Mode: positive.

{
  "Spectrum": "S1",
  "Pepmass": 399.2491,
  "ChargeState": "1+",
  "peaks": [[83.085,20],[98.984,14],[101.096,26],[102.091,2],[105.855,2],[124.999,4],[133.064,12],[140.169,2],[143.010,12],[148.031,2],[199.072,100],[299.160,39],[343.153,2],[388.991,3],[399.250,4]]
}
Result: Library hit: Tri(butoxyethyl)phosphate; C18H39O7P; [M+H]+; CCCCOCCOP(=O)(OCCOCCCC)OCCOCCCC. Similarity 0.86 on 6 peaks. Retention time: 629 s.
Peaks: 83.085: C6H11+ | 98.984: H4O4P+ | 101.096: C6H13O+ from *CCOCCCC | 124.999: C2H6O4P+ | 143.010: C2H8O5P+ | 199.072: C6H16O5P+ | 299.160: C12H28O6P+ from *OP(=O)(OCCOCCCC)OCCOCCCC | 399.250: C18H40O7P+ precursor

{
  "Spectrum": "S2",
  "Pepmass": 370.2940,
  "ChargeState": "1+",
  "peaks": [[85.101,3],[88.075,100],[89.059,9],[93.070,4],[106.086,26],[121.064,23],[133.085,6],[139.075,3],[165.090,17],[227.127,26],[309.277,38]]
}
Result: The ion is C21H40NO4+. Estimated probability 0.91. Retention time: 646 s.
Peaks: 121.064: C8H9O+ | 165.090: C10H13O2+ | 227.127: C12H19O4+ (C9H21N lost) | 309.277: C20H37O2+ (CH3NO2 lost)

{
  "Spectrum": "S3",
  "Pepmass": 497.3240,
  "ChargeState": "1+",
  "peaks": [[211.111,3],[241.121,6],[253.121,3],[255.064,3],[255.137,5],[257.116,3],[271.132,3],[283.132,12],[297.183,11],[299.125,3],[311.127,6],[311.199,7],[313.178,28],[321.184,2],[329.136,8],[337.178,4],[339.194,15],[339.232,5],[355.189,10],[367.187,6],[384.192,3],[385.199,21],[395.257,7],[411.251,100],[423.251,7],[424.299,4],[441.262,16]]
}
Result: The ion is C31H45O5+. Estimated probability 0.94. Retention time: 651 s.
Peaks: 241.121: C16H17O2+ | 255.137: C17H19O2+ | 283.132: C18H19O3+ | 297.183: C20H25O2+ | 311.127: C19H19O4+ (C12H26O lost) | 311.199: C21H27O2+ (C10H18O3 lost) | 313.178: C20H25O3+ (C11H20O2 lost) | 337.178: C22H25O3+ (C9H20O2 lost) | 339.194: C22H27O3+ (C9H18O2 lost) | 355.189: C22H27O4+ (C9H18O lost) | 385.199: C23H29O5+ (C8H16 lost) | 395.257: C26H35O3+ (C5H10O2 lost) | 411.251: C26H35O4+ (C5H10O lost) | 423.251: C27H35O4+ (C4H10O lost) | 441.262: C27H37O5+ (C4H8 lost)

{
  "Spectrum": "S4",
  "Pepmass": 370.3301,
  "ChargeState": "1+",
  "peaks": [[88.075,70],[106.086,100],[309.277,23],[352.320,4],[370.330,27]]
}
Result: [M+H]+ of FA 18:1 amide of diethanolamine, C22H43NO3. Estimated probability 0.92. Retention time: 658 s.
Peaks: 88.075: C4H10NO+ | 106.086: C4H12NO2+ | 309.277: C20H37O2+ (C2H7NO lost) | 370.330: C22H44NO3+ precursor

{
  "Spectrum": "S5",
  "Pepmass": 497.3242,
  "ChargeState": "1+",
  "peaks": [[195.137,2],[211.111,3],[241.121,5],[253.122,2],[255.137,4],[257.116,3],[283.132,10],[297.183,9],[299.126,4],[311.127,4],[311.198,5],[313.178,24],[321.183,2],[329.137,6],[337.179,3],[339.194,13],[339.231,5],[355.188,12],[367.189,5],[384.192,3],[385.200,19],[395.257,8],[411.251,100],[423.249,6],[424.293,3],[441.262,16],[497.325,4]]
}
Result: The ion is C31H45O5+. Estimated probability 0.94. Retention time: 664 s.
Peaks: 241.121: C16H17O2+ | 255.137: C17H19O2+ | 283.132: C18H19O3+ | 297.183: C20H25O2+ | 311.127: C19H19O4+ (C12H26O lost) | 311.198: C21H27O2+ (C10H18O3 lost) | 313.178: C20H25O3+ (C11H20O2 lost) | 329.137: C19H21O5+ (C12H24 lost) | 339.194: C22H27O3+ (C9H18O2 lost) | 339.231: C23H31O2+ (C8H14O3 lost) | 355.188: C22H27O4+ (C9H18O lost) | 367.189: C23H27O4+ (C8H18O lost) | 385.200: C23H29O5+ (C8H16 lost) | 395.257: C26H35O3+ (C5H10O2 lost) | 411.251: C26H35O4+ (C5H10O lost) | 441.262: C27H37O5+ (C4H8 lost) | 497.325: C31H45O5+ precursor

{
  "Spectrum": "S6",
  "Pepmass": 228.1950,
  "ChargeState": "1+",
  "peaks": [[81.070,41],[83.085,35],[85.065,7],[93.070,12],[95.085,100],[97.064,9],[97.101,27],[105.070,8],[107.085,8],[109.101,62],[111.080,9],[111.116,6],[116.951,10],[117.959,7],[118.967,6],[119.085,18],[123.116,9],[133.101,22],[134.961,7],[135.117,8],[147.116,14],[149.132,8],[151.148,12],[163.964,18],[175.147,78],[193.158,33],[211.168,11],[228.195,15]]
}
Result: The ion is C13H26NO2+. Likely class: Fatty Acyls. Estimated probability 1.00. Retention time: 679 s.
Peaks: 81.070: C6H9+ (C7H17NO2 lost) | 83.085: C6H11+ (C7H15NO2 lost) | 85.065: C5H9O+ (C8H17NO lost) | 93.070: C7H9+ (C6H17NO2 lost) | 95.085: C7H11+ (C6H15NO2 lost) | 97.064: C6H9O+ (C7H17NO lost) | 97.101: C7H13+ (C6H13NO2 lost) | 105.070: C8H9+ (C5H17NO2 lost) | 107.085: C8H11+ (C5H15NO2 lost) | 109.101: C8H13+ (C5H13NO2 lost) | 111.080: C7H11O+ (C6H15NO lost) | 111.116: C8H15+ (C5H11NO2 lost) | 119.085: C9H11+ (C4H15NO2 lost) | 123.116: C9H15+ (C4H11NO2 lost) | 133.101: C10H13+ (C3H13NO2 lost) | 135.117: C10H15+ (C3H11NO2 lost) | 147.116: C11H15+ (C2H11NO2 lost) | 149.132: C11H17+ (C2H9NO2 lost) | 151.148: C11H19+ (C2H7NO2 lost) | 175.147: C13H19+ (2 H2O + NH3 lost) | 193.158: C13H21O+ (H2O + NH3 lost) | 211.168: C13H23O2+ (NH3 lost) | 228.195: C13H26NO2+ precursor

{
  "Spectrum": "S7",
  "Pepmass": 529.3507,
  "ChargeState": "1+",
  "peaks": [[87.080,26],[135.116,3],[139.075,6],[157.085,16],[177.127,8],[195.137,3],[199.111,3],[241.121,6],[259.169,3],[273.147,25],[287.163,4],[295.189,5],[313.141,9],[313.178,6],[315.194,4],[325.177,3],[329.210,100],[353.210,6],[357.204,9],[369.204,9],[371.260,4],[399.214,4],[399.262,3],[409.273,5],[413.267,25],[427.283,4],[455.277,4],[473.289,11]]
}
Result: The ion is C32H49O6+. Estimated probability 0.99. Retention time: 680 s.
Peaks: 87.080: C5H11O+ | 139.075: C8H11O2+ | 157.085: C8H13O3+ | 177.127: C12H17O+ | 241.121: C16H17O2+ | 273.147: C17H21O3+ | 295.189: C17H27O4+ | 313.141: C19H21O4+ | 313.178: C20H25O3+ | 329.210: C21H29O3+ | 353.210: C23H29O3+ (C9H20O3 lost) | 357.204: C22H29O4+ (C10H20O2 lost) | 369.204: C23H29O4+ (C9H20O2 lost) | 399.214: C24H31O5+ (C8H18O lost) | 409.273: C27H37O3+ (C5H12O3 lost) | 413.267: C26H37O4+ (C6H12O2 lost) | 455.277: C28H39O5+ (C4H10O lost) | 473.289: C28H41O6+ (C4H8 lost)

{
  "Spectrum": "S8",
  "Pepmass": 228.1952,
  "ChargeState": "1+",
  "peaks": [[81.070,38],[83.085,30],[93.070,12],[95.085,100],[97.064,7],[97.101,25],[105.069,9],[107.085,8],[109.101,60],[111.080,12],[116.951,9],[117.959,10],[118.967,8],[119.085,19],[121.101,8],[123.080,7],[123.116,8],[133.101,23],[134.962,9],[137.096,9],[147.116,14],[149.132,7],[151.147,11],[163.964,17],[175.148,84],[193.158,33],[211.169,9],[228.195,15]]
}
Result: The ion is C13H26NO2+. Estimated probability 1.00. Retention time: 686 s.
Peaks: 81.070: C6H9+ (C7H17NO2 lost) | 83.085: C6H11+ (C7H15NO2 lost) | 93.070: C7H9+ (C6H17NO2 lost) | 95.085: C7H11+ (C6H15NO2 lost) | 97.064: C6H9O+ (C7H17NO lost) | 97.101: C7H13+ (C6H13NO2 lost) | 105.069: C8H9+ (C5H17NO2 lost) | 107.085: C8H11+ (C5H15NO2 lost) | 109.101: C8H13+ (C5H13NO2 lost) | 111.080: C7H11O+ (C6H15NO lost) | 119.085: C9H11+ (C4H15NO2 lost) | 121.101: C9H13+ (C4H13NO2 lost) | 123.080: C8H11O+ (C5H15NO lost) | 123.116: C9H15+ (C4H11NO2 lost) | 133.101: C10H13+ (C3H13NO2 lost) | 147.116: C11H15+ (C2H11NO2 lost) | 149.132: C11H17+ (C2H9NO2 lost) | 151.147: C11H19+ (C2H7NO2 lost) | 175.148: C13H19+ (2 H2O + NH3 lost) | 193.158: C13H21O+ (H2O + NH3 lost) | 211.169: C13H23O2+ (NH3 lost) | 228.195: C13H26NO2+ precursor

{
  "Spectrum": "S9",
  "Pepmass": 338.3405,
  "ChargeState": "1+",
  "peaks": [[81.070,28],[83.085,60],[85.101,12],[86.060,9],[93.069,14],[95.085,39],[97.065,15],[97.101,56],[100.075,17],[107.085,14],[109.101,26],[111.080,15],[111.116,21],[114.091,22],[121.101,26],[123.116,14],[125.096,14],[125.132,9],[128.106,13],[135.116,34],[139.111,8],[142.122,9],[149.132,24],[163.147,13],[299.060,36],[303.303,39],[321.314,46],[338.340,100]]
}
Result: The ion is C22H44NO+. Likely class: Fatty Acyls. Estimated probability 1.00. Retention time: 689 s.
Peaks: 81.070: C6H9+ | 83.085: C6H11+ | 85.101: C6H13+ | 86.060: C4H8NO+ | 93.069: C7H9+ | 95.085: C7H11+ | 97.065: C6H9O+ | 97.101: C7H13+ | 100.075: C5H10NO+ | 107.085: C8H11+ | 109.101: C8H13+ | 111.080: C7H11O+ | 111.116: C8H15+ | 114.091: C6H12NO+ | 121.101: C9H13+ | 123.116: C9H15+ | 125.096: C8H13O+ | 125.132: C9H17+ | 128.106: C7H14NO+ | 135.116: C10H15+ | 139.111: C9H15O+ (C13H29N lost) | 142.122: C8H16NO+ (C14H28 lost) | 149.132: C11H17+ (C11H27NO lost) | 163.147: C12H19+ (C10H25NO lost) | 303.303: C22H39+ (H2O + NH3 lost) | 321.314: C22H41O+ (NH3 lost) | 338.340: C22H44NO+ precursor

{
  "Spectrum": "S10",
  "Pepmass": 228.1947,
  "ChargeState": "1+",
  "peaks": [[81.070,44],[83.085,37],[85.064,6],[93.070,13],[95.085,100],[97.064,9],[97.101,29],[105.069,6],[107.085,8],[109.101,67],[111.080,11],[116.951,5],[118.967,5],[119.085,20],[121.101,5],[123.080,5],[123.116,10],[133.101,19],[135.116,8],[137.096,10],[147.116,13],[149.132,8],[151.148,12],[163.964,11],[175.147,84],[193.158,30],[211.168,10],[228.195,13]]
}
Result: The ion is C13H26NO2+. Likely class: Fatty Acyls. Estimated probability 1.00. Retention time: 697 s.
Peaks: 81.070: C6H9+ (C7H17NO2 lost) | 83.085: C6H11+ (C7H15NO2 lost) | 85.064: C5H9O+ (C8H17NO lost) | 93.070: C7H9+ (C6H17NO2 lost) | 95.085: C7H11+ (C6H15NO2 lost) | 97.064: C6H9O+ (C7H17NO lost) | 97.101: C7H13+ (C6H13NO2 lost) | 105.069: C8H9+ (C5H17NO2 lost) | 107.085: C8H11+ (C5H15NO2 lost) | 109.101: C8H13+ (C5H13NO2 lost) | 111.080: C7H11O+ (C6H15NO lost) | 119.085: C9H11+ (C4H15NO2 lost) | 121.101: C9H13+ (C4H13NO2 lost) | 123.080: C8H11O+ (C5H15NO lost) | 123.116: C9H15+ (C4H11NO2 lost) | 133.101: C10H13+ (C3H13NO2 lost) | 135.116: C10H15+ (C3H11NO2 lost) | 147.116: C11H15+ (C2H11NO2 lost) | 149.132: C11H17+ (C2H9NO2 lost) | 151.148: C11H19+ (C2H7NO2 lost) | 175.147: C13H19+ (2 H2O + NH3 lost) | 193.158: C13H21O+ (H2O + NH3 lost) | 211.168: C13H23O2+ (NH3 lost) | 228.195: C13H26NO2+ precursor

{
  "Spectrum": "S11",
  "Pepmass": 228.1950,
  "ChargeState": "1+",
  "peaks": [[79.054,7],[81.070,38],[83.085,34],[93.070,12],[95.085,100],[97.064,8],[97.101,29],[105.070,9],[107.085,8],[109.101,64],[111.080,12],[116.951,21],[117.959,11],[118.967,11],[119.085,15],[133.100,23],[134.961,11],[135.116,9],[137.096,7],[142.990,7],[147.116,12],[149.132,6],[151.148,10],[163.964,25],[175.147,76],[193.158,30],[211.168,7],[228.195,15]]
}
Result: The ion is C13H26NO2+. Estimated probability 1.00. Retention time: 703 s.
Peaks: 79.054: C6H7+ (C7H19NO2 lost) | 81.070: C6H9+ (C7H17NO2 lost) | 83.085: C6H11+ (C7H15NO2 lost) | 93.070: C7H9+ (C6H17NO2 lost) | 95.085: C7H11+ (C6H15NO2 lost) | 97.064: C6H9O+ (C7H17NO lost) | 97.101: C7H13+ (C6H13NO2 lost) | 105.070: C8H9+ (C5H17NO2 lost) | 107.085: C8H11+ (C5H15NO2 lost) | 109.101: C8H13+ (C5H13NO2 lost) | 111.080: C7H11O+ (C6H15NO lost) | 119.085: C9H11+ (C4H15NO2 lost) | 133.100: C10H13+ (C3H13NO2 lost) | 135.116: C10H15+ (C3H11NO2 lost) | 147.116: C11H15+ (C2H11NO2 lost) | 149.132: C11H17+ (C2H9NO2 lost) | 151.148: C11H19+ (C2H7NO2 lost) | 175.147: C13H19+ (2 H2O + NH3 lost) | 193.158: C13H21O+ (H2O + NH3 lost) | 211.168: C13H23O2+ (NH3 lost) | 228.195: C13H26NO2+ precursor

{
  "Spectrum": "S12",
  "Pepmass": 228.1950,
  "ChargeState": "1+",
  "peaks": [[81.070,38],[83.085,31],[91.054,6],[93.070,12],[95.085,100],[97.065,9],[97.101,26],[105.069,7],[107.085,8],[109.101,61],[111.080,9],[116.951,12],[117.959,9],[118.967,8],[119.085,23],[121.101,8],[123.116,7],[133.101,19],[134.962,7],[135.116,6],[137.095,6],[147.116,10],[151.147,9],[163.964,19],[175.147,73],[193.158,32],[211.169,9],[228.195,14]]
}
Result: The ion is C13H26NO2+. Likely class: Fatty Acyls. Estimated probability 1.00. Retention time: 711 s.
Peaks: 81.070: C6H9+ (C7H17NO2 lost) | 83.085: C6H11+ (C7H15NO2 lost) | 91.054: C7H7+ (C6H19NO2 lost) | 93.070: C7H9+ (C6H17NO2 lost) | 95.085: C7H11+ (C6H15NO2 lost) | 97.065: C6H9O+ (C7H17NO lost) | 97.101: C7H13+ (C6H13NO2 lost) | 105.069: C8H9+ (C5H17NO2 lost) | 107.085: C8H11+ (C5H15NO2 lost) | 109.101: C8H13+ (C5H13NO2 lost) | 111.080: C7H11O+ (C6H15NO lost) | 119.085: C9H11+ (C4H15NO2 lost) | 121.101: C9H13+ (C4H13NO2 lost) | 123.116: C9H15+ (C4H11NO2 lost) | 133.101: C10H13+ (C3H13NO2 lost) | 135.116: C10H15+ (C3H11NO2 lost) | 147.116: C11H15+ (C2H11NO2 lost) | 151.147: C11H19+ (C2H7NO2 lost) | 175.147: C13H19+ (2 H2O + NH3 lost) | 193.158: C13H21O+ (H2O + NH3 lost) | 211.169: C13H23O2+ (NH3 lost) | 228.195: C13H26NO2+ precursor

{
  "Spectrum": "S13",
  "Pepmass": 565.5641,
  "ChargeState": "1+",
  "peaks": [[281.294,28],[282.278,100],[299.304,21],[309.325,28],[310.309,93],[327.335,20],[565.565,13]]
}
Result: The ion is C36H73N2O2+. Estimated probability 1.00. Retention time: 713 s.
Peaks: 281.294: C18H37N2+ | 282.278: C18H36NO+ | 299.304: C18H39N2O+ | 309.325: C20H41N2+ | 310.309: C20H40NO+ | 327.335: C20H43N2O+ | 565.565: C36H73N2O2+ precursor

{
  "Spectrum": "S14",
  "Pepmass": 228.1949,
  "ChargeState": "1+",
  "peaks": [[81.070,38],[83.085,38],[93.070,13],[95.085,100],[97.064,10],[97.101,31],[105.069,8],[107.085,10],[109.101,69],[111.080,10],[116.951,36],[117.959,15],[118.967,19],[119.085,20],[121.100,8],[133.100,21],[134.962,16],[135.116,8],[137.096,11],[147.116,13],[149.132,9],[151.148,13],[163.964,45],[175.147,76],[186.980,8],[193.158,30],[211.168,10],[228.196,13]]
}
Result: The ion is C13H26NO2+. Estimated probability 0.99. Retention time: 719 s.
Peaks: 81.070: C6H9+ (C7H17NO2 lost) | 83.085: C6H11+ (C7H15NO2 lost) | 93.070: C7H9+ (C6H17NO2 lost) | 95.085: C7H11+ (C6H15NO2 lost) | 97.064: C6H9O+ (C7H17NO lost) | 97.101: C7H13+ (C6H13NO2 lost) | 105.069: C8H9+ (C5H17NO2 lost) | 107.085: C8H11+ (C5H15NO2 lost) | 109.101: C8H13+ (C5H13NO2 lost) | 111.080: C7H11O+ (C6H15NO lost) | 119.085: C9H11+ (C4H15NO2 lost) | 121.100: C9H13+ (C4H13NO2 lost) | 133.100: C10H13+ (C3H13NO2 lost) | 135.116: C10H15+ (C3H11NO2 lost) | 147.116: C11H15+ (C2H11NO2 lost) | 149.132: C11H17+ (C2H9NO2 lost) | 151.148: C11H19+ (C2H7NO2 lost) | 175.147: C13H19+ (2 H2O + NH3 lost) | 193.158: C13H21O+ (H2O + NH3 lost) | 211.168: C13H23O2+ (NH3 lost) | 228.196: C13H26NO2+ precursor

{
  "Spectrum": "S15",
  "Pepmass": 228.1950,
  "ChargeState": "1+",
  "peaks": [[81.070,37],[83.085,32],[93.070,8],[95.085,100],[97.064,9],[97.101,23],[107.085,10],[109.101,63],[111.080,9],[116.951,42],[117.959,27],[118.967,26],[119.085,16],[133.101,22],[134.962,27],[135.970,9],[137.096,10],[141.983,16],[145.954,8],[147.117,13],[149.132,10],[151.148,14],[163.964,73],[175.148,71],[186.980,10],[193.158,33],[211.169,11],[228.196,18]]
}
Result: The ion is C13H26NO2+. Estimated probability 0.99. Retention time: 725 s.
Peaks: 81.070: C6H9+ (C7H17NO2 lost) | 83.085: C6H11+ (C7H15NO2 lost) | 93.070: C7H9+ (C6H17NO2 lost) | 95.085: C7H11+ (C6H15NO2 lost) | 97.064: C6H9O+ (C7H17NO lost) | 97.101: C7H13+ (C6H13NO2 lost) | 107.085: C8H11+ (C5H15NO2 lost) | 109.101: C8H13+ (C5H13NO2 lost) | 111.080: C7H11O+ (C6H15NO lost) | 119.085: C9H11+ (C4H15NO2 lost) | 133.101: C10H13+ (C3H13NO2 lost) | 147.117: C11H15+ (C2H11NO2 lost) | 149.132: C11H17+ (C2H9NO2 lost) | 151.148: C11H19+ (C2H7NO2 lost) | 175.148: C13H19+ (2 H2O + NH3 lost) | 193.158: C13H21O+ (H2O + NH3 lost) | 211.169: C13H23O2+ (NH3 lost) | 228.196: C13H26NO2+ precursor

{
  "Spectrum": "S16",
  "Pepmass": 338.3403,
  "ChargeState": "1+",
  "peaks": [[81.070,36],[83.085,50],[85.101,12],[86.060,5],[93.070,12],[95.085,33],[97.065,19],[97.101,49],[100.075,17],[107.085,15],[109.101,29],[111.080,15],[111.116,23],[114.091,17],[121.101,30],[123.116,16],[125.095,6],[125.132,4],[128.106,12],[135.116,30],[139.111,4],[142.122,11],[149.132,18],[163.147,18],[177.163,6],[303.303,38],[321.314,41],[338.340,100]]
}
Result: The ion is C22H44NO+. Possibly formed in the source. Estimated probability 1.00. Retention time: 753 s.
Peaks: 81.070: C6H9+ | 83.085: C6H11+ | 85.101: C6H13+ | 86.060: C4H8NO+ | 93.070: C7H9+ | 95.085: C7H11+ | 97.065: C6H9O+ | 97.101: C7H13+ | 100.075: C5H10NO+ | 107.085: C8H11+ | 109.101: C8H13+ | 111.080: C7H11O+ | 111.116: C8H15+ | 114.091: C6H12NO+ | 121.101: C9H13+ | 123.116: C9H15+ | 125.095: C8H13O+ | 125.132: C9H17+ | 128.106: C7H14NO+ | 135.116: C10H15+ | 139.111: C9H15O+ (C13H29N lost) | 142.122: C8H16NO+ (C14H28 lost) | 149.132: C11H17+ (C11H27NO lost) | 163.147: C12H19+ (C10H25NO lost) | 177.163: C13H21+ (C9H23NO lost) | 303.303: C22H39+ (H2O + NH3 lost) | 321.314: C22H41O+ (NH3 lost) | 338.340: C22H44NO+ precursor

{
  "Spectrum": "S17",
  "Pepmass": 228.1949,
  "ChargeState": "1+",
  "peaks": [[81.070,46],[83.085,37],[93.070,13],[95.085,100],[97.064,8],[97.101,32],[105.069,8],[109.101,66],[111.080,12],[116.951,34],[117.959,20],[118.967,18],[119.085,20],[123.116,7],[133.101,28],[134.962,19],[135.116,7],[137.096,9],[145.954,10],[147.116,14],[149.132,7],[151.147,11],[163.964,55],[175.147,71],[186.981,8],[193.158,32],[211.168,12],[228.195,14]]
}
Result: The ion is C13H26NO2+. Estimated probability 0.99. Retention time: 769 s.
Peaks: 81.070: C6H9+ (C7H17NO2 lost) | 83.085: C6H11+ (C7H15NO2 lost) | 93.070: C7H9+ (C6H17NO2 lost) | 95.085: C7H11+ (C6H15NO2 lost) | 97.064: C6H9O+ (C7H17NO lost) | 97.101: C7H13+ (C6H13NO2 lost) | 105.069: C8H9+ (C5H17NO2 lost) | 109.101: C8H13+ (C5H13NO2 lost) | 111.080: C7H11O+ (C6H15NO lost) | 119.085: C9H11+ (C4H15NO2 lost) | 123.116: C9H15+ (C4H11NO2 lost) | 133.101: C10H13+ (C3H13NO2 lost) | 135.116: C10H15+ (C3H11NO2 lost) | 147.116: C11H15+ (C2H11NO2 lost) | 149.132: C11H17+ (C2H9NO2 lost) | 151.147: C11H19+ (C2H7NO2 lost) | 175.147: C13H19+ (2 H2O + NH3 lost) | 193.158: C13H21O+ (H2O + NH3 lost) | 211.168: C13H23O2+ (NH3 lost) | 228.195: C13H26NO2+ precursor

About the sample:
MS platform: Q Exactive
Study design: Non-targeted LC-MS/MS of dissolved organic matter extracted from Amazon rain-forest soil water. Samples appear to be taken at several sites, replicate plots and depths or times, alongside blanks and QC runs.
Run type: blank
Method: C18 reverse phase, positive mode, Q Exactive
Study: Soil DOM
MassIVE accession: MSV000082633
